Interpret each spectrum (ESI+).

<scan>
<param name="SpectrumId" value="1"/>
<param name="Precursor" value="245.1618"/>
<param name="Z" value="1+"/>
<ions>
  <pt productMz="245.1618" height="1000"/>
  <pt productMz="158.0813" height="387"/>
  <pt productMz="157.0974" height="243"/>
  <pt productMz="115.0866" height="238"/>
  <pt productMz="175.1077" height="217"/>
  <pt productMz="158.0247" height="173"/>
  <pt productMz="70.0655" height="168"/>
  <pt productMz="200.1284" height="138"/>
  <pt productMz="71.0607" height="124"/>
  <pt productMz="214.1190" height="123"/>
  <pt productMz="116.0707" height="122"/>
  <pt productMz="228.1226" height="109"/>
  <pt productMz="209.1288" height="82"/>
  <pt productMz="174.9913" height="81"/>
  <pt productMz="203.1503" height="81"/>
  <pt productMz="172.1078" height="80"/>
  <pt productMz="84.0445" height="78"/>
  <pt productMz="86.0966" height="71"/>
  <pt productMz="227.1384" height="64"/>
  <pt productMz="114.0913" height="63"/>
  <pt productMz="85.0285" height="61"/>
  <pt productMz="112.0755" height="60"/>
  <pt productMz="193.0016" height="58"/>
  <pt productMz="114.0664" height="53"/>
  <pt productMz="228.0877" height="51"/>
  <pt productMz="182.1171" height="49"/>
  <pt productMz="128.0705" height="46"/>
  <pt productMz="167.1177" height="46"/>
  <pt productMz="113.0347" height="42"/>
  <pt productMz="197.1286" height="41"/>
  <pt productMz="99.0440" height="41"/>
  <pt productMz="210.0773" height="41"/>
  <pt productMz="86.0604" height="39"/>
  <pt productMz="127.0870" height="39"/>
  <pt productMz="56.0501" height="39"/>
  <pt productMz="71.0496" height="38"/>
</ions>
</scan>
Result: Likely formula C10H20N4O3 ([M+H]+, ion C10H21N4O3+). Class: Carboxylic acids and derivatives. Estimated probability 0.91. tR 24 s.
Peak assignments: m/z 245.1618 precursor; m/z 214.1190 C9H16N3O3+; m/z 203.1503 C8H19N4O2+; m/z 175.1077 C7H15N2O3+; m/z 172.1078 C7H14N3O2+; m/z 167.1177 C9H15N2O+; m/z 158.0813 C7H12NO3+; m/z 157.0974 C7H13N2O2+; m/z 128.0705 C6H10NO2+; m/z 127.0870 C6H11N2O+; m/z 116.0707 C5H10NO2+; m/z 115.0866 C5H11N2O+; m/z 114.0913 C6H12NO+; m/z 114.0664 C4H8N3O+; m/z 113.0347 C4H5N2O2+; m/z 112.0755 C6H10NO+; m/z 99.0440 C5H7O2+; m/z 86.0966 C5H12N+; m/z 86.0604 C4H8NO+; m/z 85.0285 C4H5O2+; m/z 84.0445 C4H6NO+; m/z 71.0607 C3H7N2+; m/z 71.0496 C4H7O+; m/z 70.0655 C4H8N+; m/z 56.0501 C3H6N+
Candidates for C10H20N4O3 [M+H]+, with the chance of each: 0.23 CN=C(NC)NCCCC(NC(C)=O)C(=O)O (in silico); 0.77 other

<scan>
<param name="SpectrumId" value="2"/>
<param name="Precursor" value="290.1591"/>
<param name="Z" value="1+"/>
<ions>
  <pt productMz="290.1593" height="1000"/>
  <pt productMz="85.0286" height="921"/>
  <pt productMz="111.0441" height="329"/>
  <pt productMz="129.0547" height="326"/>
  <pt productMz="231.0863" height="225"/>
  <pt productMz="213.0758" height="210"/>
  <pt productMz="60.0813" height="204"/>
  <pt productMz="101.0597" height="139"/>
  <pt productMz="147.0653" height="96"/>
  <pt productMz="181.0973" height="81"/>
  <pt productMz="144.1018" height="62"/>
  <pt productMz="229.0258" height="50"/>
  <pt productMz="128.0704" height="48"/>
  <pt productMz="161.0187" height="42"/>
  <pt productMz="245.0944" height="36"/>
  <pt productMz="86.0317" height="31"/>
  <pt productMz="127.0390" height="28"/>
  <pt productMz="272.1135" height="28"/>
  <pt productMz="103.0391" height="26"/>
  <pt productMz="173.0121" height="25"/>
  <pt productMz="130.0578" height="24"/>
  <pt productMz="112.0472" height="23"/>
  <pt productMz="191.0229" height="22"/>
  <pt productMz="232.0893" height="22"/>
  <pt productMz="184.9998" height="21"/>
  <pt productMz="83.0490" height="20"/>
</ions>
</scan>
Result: [M+H]+ of CAR 6:1;O2, C13H23NO6; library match, given at the level the spectrum supports. tR 32 s.
Peak assignments: m/z 290.1593 precursor; m/z 231.0863 C10H15O6+; m/z 213.0758 C10H13O5+; m/z 144.1018 C7H14NO2+; m/z 129.0547 C6H9O3+; m/z 111.0441 C6H7O2+; m/z 103.0391 C4H7O3+; m/z 101.0597 C5H9O2+; m/z 85.0286 C4H5O2+; m/z 83.0490 C5H7O+; m/z 60.0813 C3H10N+

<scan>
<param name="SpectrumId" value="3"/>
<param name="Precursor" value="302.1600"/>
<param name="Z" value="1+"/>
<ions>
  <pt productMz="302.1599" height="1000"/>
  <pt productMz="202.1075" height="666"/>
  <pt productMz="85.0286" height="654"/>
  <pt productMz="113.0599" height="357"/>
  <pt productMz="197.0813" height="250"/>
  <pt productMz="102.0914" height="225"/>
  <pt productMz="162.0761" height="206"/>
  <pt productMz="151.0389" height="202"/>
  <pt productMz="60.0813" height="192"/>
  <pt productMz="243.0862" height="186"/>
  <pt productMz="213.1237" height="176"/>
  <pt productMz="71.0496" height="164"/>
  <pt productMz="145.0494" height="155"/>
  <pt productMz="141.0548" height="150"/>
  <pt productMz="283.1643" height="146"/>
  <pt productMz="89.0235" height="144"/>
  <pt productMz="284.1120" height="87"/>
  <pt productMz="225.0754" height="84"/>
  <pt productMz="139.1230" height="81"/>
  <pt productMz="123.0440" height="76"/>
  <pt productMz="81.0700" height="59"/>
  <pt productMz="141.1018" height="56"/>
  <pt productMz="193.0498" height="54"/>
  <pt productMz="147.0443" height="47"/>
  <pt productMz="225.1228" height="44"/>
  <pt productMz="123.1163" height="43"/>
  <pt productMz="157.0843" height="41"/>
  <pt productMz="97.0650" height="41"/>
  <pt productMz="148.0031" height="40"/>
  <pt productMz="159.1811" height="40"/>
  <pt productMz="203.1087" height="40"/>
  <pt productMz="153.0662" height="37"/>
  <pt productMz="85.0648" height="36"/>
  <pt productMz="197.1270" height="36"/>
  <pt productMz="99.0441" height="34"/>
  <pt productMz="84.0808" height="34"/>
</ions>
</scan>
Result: Fragments are those of a acylcarnitine. Mass fits CAR 7:2;O2, C14H23NO6, as [M+H]+. tR 37 s.
Peak assignments: m/z 302.1599 precursor; m/z 243.0862 C11H15O6+; m/z 225.0754 C11H13O5+; m/z 202.1075 C9H16NO4+; m/z 197.0813 C10H13O4+; m/z 162.0761 C6H12NO4+; m/z 151.0389 C8H7O3+; m/z 147.0443 C9H7O2+; m/z 145.0494 C6H9O4+; m/z 141.0548 C7H9O3+; m/z 123.1163 C9H15+; m/z 123.0440 C7H7O2+; m/z 113.0599 C6H9O2+; m/z 102.0914 C5H12NO+; m/z 99.0441 C5H7O2+; m/z 97.0650 C6H9O+; m/z 89.0235 C3H5O3+; m/z 85.0648 C5H9O+; m/z 85.0286 C4H5O2+; m/z 84.0808 C5H10N+; m/z 81.0700 C6H9+; m/z 71.0496 C4H7O+; m/z 60.0813 C3H10N+

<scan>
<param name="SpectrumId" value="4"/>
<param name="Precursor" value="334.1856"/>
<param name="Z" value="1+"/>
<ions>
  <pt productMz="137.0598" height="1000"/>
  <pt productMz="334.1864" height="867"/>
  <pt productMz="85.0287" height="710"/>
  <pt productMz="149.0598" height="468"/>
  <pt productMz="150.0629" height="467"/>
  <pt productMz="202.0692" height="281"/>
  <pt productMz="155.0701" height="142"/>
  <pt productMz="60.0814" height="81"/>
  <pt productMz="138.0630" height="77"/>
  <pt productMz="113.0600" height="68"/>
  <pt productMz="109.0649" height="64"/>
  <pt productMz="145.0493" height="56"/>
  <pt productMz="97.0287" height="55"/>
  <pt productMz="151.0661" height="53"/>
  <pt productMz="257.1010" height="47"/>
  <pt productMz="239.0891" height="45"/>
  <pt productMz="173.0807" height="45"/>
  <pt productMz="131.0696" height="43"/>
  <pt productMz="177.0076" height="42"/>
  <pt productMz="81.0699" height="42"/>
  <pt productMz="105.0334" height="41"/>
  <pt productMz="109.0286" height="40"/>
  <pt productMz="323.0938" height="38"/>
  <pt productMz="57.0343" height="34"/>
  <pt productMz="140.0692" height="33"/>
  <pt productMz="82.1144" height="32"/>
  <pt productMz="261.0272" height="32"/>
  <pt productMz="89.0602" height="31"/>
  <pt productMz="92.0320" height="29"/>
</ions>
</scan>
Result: Ion formula C15H28NO7+; adduct and structure open. Estimated probability 1.00. tR 50 s.
Peak assignments: m/z 334.1864 precursor; m/z 257.1010 C12H17O6+; m/z 173.0807 C8H13O4+; m/z 155.0701 C8H11O3+; m/z 149.0598 C9H9O2+; m/z 145.0493 C6H9O4+; m/z 137.0598 C8H9O2+; m/z 131.0696 C6H11O3+; m/z 113.0600 C6H9O2+; m/z 109.0649 C7H9O+; m/z 105.0334 C7H5O+; m/z 97.0287 C5H5O2+; m/z 85.0287 C4H5O2+; m/z 81.0699 C6H9+; m/z 60.0814 C3H10N+

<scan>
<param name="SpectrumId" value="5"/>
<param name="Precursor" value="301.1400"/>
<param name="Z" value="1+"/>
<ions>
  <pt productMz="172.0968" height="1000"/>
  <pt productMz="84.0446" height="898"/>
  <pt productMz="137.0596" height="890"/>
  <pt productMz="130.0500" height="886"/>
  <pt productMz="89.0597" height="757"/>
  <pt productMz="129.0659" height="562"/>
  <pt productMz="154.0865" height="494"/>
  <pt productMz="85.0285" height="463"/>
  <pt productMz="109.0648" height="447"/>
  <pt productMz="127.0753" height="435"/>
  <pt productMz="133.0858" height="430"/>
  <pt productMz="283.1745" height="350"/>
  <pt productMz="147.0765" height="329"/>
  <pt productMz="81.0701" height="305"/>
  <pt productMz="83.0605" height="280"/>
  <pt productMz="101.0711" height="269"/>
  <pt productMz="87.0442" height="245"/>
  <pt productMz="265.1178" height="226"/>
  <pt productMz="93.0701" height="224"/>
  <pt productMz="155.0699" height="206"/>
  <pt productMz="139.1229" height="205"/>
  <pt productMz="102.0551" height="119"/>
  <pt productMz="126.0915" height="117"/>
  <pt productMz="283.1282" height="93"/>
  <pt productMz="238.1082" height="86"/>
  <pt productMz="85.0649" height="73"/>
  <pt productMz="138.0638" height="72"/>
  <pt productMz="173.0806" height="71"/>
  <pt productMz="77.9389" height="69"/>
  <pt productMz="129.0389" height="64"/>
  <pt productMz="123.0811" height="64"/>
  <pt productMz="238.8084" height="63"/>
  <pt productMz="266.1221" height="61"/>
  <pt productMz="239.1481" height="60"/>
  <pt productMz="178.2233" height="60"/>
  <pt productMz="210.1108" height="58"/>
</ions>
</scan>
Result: Likely formula C13H20N2O6 ([M+H]+, ion C13H21N2O6+). Class: Carboxylic acids and derivatives. Estimated probability 0.91. tR 70 s.
Peak assignments: m/z 283.1282 C13H19N2O5+; m/z 265.1178 C13H17N2O4+; m/z 238.1082 C12H16NO4+; m/z 173.0806 C8H13O4+; m/z 172.0968 C8H14NO3+; m/z 155.0699 C8H11O3+; m/z 154.0865 C8H12NO2+; m/z 147.0765 C5H11N2O3+; m/z 139.1229 C8H15N2+; m/z 137.0596 C8H9O2+; m/z 133.0858 C6H13O3+; m/z 130.0500 C5H8NO3+; m/z 129.0659 C5H9N2O2+; m/z 127.0753 C7H11O2+; m/z 126.0915 C7H12NO+; m/z 123.0811 C8H11O+; m/z 109.0648 C7H9O+; m/z 102.0551 C4H8NO2+; m/z 101.0711 C4H9N2O+; m/z 93.0701 C7H9+; m/z 89.0597 C4H9O2+; m/z 87.0442 C4H7O2+; m/z 85.0285 C4H5O2+; m/z 84.0446 C4H6NO+; m/z 83.0605 C4H7N2+; m/z 81.0701 C6H9+

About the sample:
Source: Homo sapiens
MS platform: Q Exactive
Extract: ethanol-water (9:1)
Method: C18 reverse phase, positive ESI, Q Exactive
Material: feces
Time: day 1
Keywords: SEED, untargeted metabolomics, fecal
